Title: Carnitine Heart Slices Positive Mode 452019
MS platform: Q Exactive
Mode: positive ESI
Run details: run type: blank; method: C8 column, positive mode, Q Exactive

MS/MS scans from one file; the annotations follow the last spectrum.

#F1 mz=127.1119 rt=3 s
55.0550	77	C4H7+ (loss of C4H8O)
56.0502	18
57.0343	41	C3H5O+ (loss of C5H10)
57.0454	22
67.0549	65	C5H7+ (loss of C3H8O)
69.0340	22	C4H5O+ (loss of C4H10)
69.0705	48	C5H9+ (loss of C3H6O)
71.0497	24	C4H7O+ (loss of C4H8)
79.0548	44	C6H7+ (loss of C2H8O)
81.0341	20
81.0704	100	C6H9+ (loss of C2H6O)
82.0657	65
83.0497	41	C5H7O+ (loss of C3H8)
83.0862	26	C6H11+ (loss of C2H4O)
84.0449	51
85.0652	20	C5H9O+ (loss of C3H6)
86.0606	24
100.0762	22
#F2 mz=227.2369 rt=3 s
55.0550	79	C4H7+ (loss of C11H24O)
57.0705	49	C4H9+ (loss of C11H22O)
67.0549	32	C5H7+ (loss of C10H24O)
69.0705	100	C5H9+ (loss of C10H22O)
71.0861	27	C5H11+ (loss of C10H20O)
79.0545	19
81.0704	38	C6H9+ (loss of C9H22O)
83.0861	63	C6H11+ (loss of C9H20O)
85.0653	11	C5H9O+ (loss of C10H22)
85.1017	13	C6H13+ (loss of C9H18O)
91.0547	13
93.0703	15
95.0859	35	C7H11+ (loss of C8H20O)
97.0652	11
97.1016	48	C7H13+ (loss of C8H18O)
107.0858	14
109.1015	20	C8H13+ (loss of C7H18O)
111.1169	15	C8H15+ (loss of C7H16O)
#F3 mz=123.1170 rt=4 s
53.0394	12	C4H5+ (loss of C5H10)
55.0186	13
55.0550	16	C4H7+ (loss of C5H8)
67.0549	51	C5H7+ (loss of C4H8)
69.0340	8
69.0705	12	C5H9+ (loss of C4H6)
79.0548	62	C6H7+ (loss of C3H8)
80.0500	39
81.0704	100	C6H9+ (loss of C3H6)
83.0496	14
93.0704	14	C7H9+ (loss of C2H6)
95.0495	66
95.0859	17	C7H11+ (loss of C2H4)
96.0447	20
97.0649	11
105.0338	8
106.0292	10
123.1169	15	C9H15+ (precursor)
#F4 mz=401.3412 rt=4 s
55.0550	6	C4H7+
57.0706	7	C4H9+
67.0549	7	C5H7+
69.0707	16	C5H9+
71.0862	17	C5H11+
81.0705	29	C6H9+
83.0861	17	C6H11+
93.0704	12	C7H9+
95.0859	41	C7H11+
105.0703	13	C8H9+
107.0860	14	C8H11+
109.1014	19	C8H13+
145.1008	11	C11H13+
147.1161	10
159.1174	12	C12H15+
365.3192	11
383.3291	13
401.3405	100	C27H45O2+ (precursor)
#F5 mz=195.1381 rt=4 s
55.0550	51	C4H7+ (loss of C8H12O2)
57.0708	27	C4H9+ (loss of C8H10O2)
67.0549	66	C5H7+ (loss of C7H12O2)
69.0705	45	C5H9+ (loss of C7H10O2)
71.0497	34	C4H7O+ (loss of C8H12O)
79.0549	70	C6H7+ (loss of C6H12O2)
81.0340	43	C5H5O+ (loss of C7H14O)
81.0704	97	C6H9+ (loss of C6H10O2)
83.0497	31	C5H7O+ (loss of C7H12O)
83.0861	29	C6H11+ (loss of C6H8O2)
91.0548	48	C7H7+ (loss of C5H12O2)
93.0703	64	C7H9+ (loss of C5H10O2)
95.0859	100	C7H11+ (loss of C5H8O2)
105.0702	43	C8H9+ (loss of C4H10O2)
107.0858	35	C8H11+ (loss of C4H8O2)
109.0650	31	C7H9O+ (loss of C5H10O)
109.1013	38	C8H13+ (loss of C4H6O2)
135.1168	34	C10H15+ (loss of C2H4O2)
#F6 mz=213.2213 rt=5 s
55.0550	69	C4H7+ (loss of C10H22O)
57.0706	49	C4H9+ (loss of C10H20O)
61.0111	20
67.0549	33	C5H7+ (loss of C9H22O)
69.0705	100	C5H9+ (loss of C9H20O)
71.0497	14	C4H7O+ (loss of C10H22)
71.0862	21	C5H11+ (loss of C9H18O)
79.0548	13
81.0703	33	C6H9+ (loss of C8H20O)
83.0861	61	C6H11+ (loss of C8H18O)
88.0761	59
93.0701	20
95.0861	40	C7H11+ (loss of C7H18O)
97.1014	44	C7H13+ (loss of C7H16O)
109.1012	15	C8H13+ (loss of C6H16O)
111.1171	21	C8H15+ (loss of C6H14O)
121.1013	18
129.0702	14
#F7 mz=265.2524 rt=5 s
55.0550	57	C4H7+
57.0706	58	C4H9+
67.0549	66	C5H7+ (loss of C13H26O)
69.0706	52	C5H9+ (loss of C13H24O)
71.0862	29	C5H11+ (loss of C13H22O)
79.0548	24	C6H7+ (loss of C12H26O)
81.0704	91	C6H9+ (loss of C12H24O)
83.0861	53	C6H11+ (loss of C12H22O)
93.0702	34	C7H9+ (loss of C11H24O)
95.0859	100	C7H11+ (loss of C11H22O)
97.0653	20	C6H9O+ (loss of C12H24)
97.1016	36	C7H13+ (loss of C11H20O)
107.0859	21	C8H11+ (loss of C10H22O)
109.1012	44	C8H13+ (loss of C10H20O)
121.1015	31	C9H13+ (loss of C9H20O)
135.1167	35	C10H15+ (loss of C8H18O)
247.2417	25	C18H31+ (loss of H2O)
265.2518	69	C18H33O+ (precursor)
#F8 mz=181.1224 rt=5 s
55.0550	49	C4H7+ (loss of C7H10O2)
57.0707	27	C4H9+ (loss of C7H8O2)
67.0549	90	C5H7+ (loss of C6H10O2)
69.0705	48	C5H9+ (loss of C6H8O2)
79.0548	80	C6H7+ (loss of C5H10O2)
81.0704	100	C6H9+ (loss of C5H8O2)
83.0497	41	C5H7O+ (loss of C6H10O)
83.0860	30	C6H11+ (loss of C5H6O2)
91.0547	46	C7H7+ (loss of C4H10O2)
93.0702	65	C7H9+ (loss of C4H8O2)
95.0498	34	C6H7O+ (loss of C5H10O)
95.0859	78	C7H11+ (loss of C4H6O2)
97.0651	30	C6H9O+ (loss of C5H8O)
107.0857	46	C8H11+ (loss of C3H6O2)
109.1015	31	C8H13+ (loss of C3H4O2)
111.0440	28	C6H7O2+ (loss of C5H10)
121.1012	34	C9H13+ (loss of C2H4O2)
181.1222	27	C11H17O2+ (precursor)
#F9 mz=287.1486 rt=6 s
55.0549	20	C4H7+
57.0706	52	C4H9+
67.0548	21	C5H7+
69.0339	13	C4H5O+
69.0704	22	C5H9+
70.0022	14
71.0861	26	C5H11+
81.0704	29	C6H9+
83.0860	18	C6H11+
85.0288	12	C4H5O2+
86.9999	13
93.0704	13	C7H9+ (loss of C7H14O6)
95.0862	27	C7H11+ (loss of C7H12O6)
103.0751	12	C5H11O2+ (loss of C9H12O4)
113.0600	100	C6H9O2+ (loss of C8H14O4)
139.0059	33
174.9613	20
285.2791	17
#F10 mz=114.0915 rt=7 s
55.0186	6	C3H3O+ (loss of C3H9N)
55.0550	6	C4H7+ (loss of C2H5NO)
57.0343	5	C3H5O+ (loss of C3H7N)
67.0549	17	C5H7+ (loss of CH5NO)
69.0341	55	C4H5O+ (loss of C2H7N)
69.0705	39	C5H9+ (loss of CH3NO)
70.0658	8	C4H8N+ (loss of C2H4O)
71.0498	18	C4H7O+ (loss of C2H5N)
72.0450	5	C3H6NO+ (loss of C3H6)
73.0655	5	C4H9O+ (loss of C2H3N)
79.0548	17	C6H7+ (loss of H2O + NH3)
86.0606	9	C4H8NO+ (loss of C2H4)
86.0718	17
95.0495	5
95.0860	6
96.0812	8	C6H10N+ (loss of H2O)
97.0651	11	C6H9O+ (loss of NH3)
114.0916	100	C6H12NO+ (precursor)
#F11 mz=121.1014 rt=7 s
53.0394	21	C4H5+ (loss of C5H8)
55.0549	15	C4H7+ (loss of C5H6)
65.0393	16	C5H5+ (loss of C4H8)
67.0549	63	C5H7+ (loss of C4H6)
79.0548	100	C6H7+ (loss of C3H6)
80.0500	30
81.0704	95	C6H9+ (loss of C3H4)
91.0547	64	C7H7+ (loss of C2H6)
93.0703	91	C7H9+ (loss of C2H4)
94.0657	10
95.0496	87
95.0861	20	C7H11+ (loss of C2H2)
96.0449	9
103.0546	65
105.0340	13
105.0702	21	C8H9+ (loss of CH4)
119.0857	14
121.1013	33	C9H13+ (precursor)
#F12 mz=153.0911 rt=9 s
55.0550	40	C4H7+ (loss of C5H6O2)
57.0343	19	C3H5O+ (loss of C6H8O)
67.0549	71	C5H7+ (loss of C4H6O2)
69.0705	34	C5H9+ (loss of C4H4O2)
79.0548	54	C6H7+ (loss of C3H6O2)
81.0340	25	C5H5O+ (loss of C4H8O)
81.0704	50	C6H9+ (loss of C3H4O2)
83.0496	100	C5H7O+ (loss of C4H6O)
91.0547	19	C7H7+ (loss of C2H6O2)
93.0703	46	C7H9+ (loss of C2H4O2)
95.0496	20	C6H7O+ (loss of C3H6O)
95.0859	49	C7H11+ (loss of C2H2O2)
97.0651	29	C6H9O+ (loss of C3H4O)
107.0493	15	C7H7O+ (loss of C2H6O)
107.0858	30	C8H11+ (loss of CH2O2)
109.0650	15	C7H9O+ (loss of C2H4O)
109.1014	34	C8H13+ (loss of CO2)
153.0909	20	C9H13O2+ (precursor)

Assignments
F1 (127.1119): C8H15O+; most likely C8H14O as [M+H]+. No structure assigned.
Ranked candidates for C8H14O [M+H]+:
  6-octenal, CC=CCCCCC=O: 0.13
  Oct-1-en-3-one, C=CC(=O)CCCCC: 0.10
  not listed: 0.77
F2 (227.2369): C15H31O+; most likely C15H30O as [M+H]+. No structure assigned.
F3 (123.1170): The ion is C9H15+.
F4 (401.3412): The ion is C27H45O2+. Likely class: Steroids and steroid derivatives. Confidence 1.00.
F5 (195.1381): The ion is C12H19O2+. Confidence 1.00.
F6 (213.2213): C14H29O+; most likely C14H28O as [M+H]+. No structure assigned.
F7 (265.2524): C18H34O2, seen as [M+H-H2O]+: FA 18:1. Belongs to fatty acid.
F8 (181.1224): The ion is C11H17O2+. Confidence 0.99.
F9 (287.1486): C14H23O6+; most likely C14H22O6 as [M+H]+. No structure assigned. Confidence 0.91.
Ranked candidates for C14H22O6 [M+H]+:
  C=C(C)C(=O)OCCOCCOCCOC(=O)C(=C)C: 0.46
  not listed: 0.54
F10 (114.0915): The ion is C6H12NO+.
F11 (121.1014): The ion is C9H13+. Confidence 1.00.
F12 (153.0911): The ion is C9H13O2+. Confidence 1.00.
